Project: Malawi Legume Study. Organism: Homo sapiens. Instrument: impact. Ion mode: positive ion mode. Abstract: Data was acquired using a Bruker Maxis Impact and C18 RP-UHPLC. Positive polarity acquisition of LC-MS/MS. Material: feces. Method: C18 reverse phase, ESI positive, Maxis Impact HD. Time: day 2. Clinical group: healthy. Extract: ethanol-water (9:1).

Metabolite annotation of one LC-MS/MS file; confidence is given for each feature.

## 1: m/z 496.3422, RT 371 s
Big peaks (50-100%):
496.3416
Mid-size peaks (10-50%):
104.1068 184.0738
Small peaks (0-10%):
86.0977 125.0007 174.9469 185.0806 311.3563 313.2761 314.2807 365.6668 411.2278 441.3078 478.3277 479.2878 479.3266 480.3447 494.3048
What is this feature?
lysophosphatidylcholine; LPC 16:0; C24H50NO7P; [M+H]+. The spectrum gives chain length, not branching or attachment site.
Fragment ions: 86.0977 = C5H12N+; 104.1068 = C5H14NO+; 125.0007 = C2H6O4P+; 184.0738 = C5H15NO4P+; 185.0806 = C9H13O4+; 478.3277 = C24H49NO6P+ loss of H2O; 496.3416 = precursor

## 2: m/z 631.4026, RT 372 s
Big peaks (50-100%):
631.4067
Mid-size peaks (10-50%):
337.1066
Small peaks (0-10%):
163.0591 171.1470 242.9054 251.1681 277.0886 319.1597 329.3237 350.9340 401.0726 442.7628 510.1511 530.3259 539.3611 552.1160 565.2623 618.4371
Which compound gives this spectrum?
Unassigned.

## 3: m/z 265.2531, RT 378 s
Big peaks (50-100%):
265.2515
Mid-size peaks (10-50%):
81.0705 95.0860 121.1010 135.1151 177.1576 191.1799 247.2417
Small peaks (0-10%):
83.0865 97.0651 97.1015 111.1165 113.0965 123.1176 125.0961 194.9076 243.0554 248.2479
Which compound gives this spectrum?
[M+H-H2O]+ of FA 18:1, C18H34O2. Estimated probability 0.93.
Fragment ions: 81.0705 = C6H9+ loss of C12H24O; 83.0865 = C6H11+ loss of C12H22O; 95.0860 = C7H11+ loss of C11H22O; 97.0651 = C6H9O+ loss of C12H24; 97.1015 = C7H13+ loss of C11H20O; 111.1165 = C8H15+ loss of C10H18O; 113.0965 = C7H13O+ loss of C11H20; 121.1010 = C9H13+ loss of C9H20O; 123.1176 = C9H15+ loss of C9H18O; 125.0961 = C8H13O+ loss of C10H20; 191.1799 = C14H23+ loss of C4H10O; 247.2417 = C18H31+ loss of H2O; 265.2515 = precursor
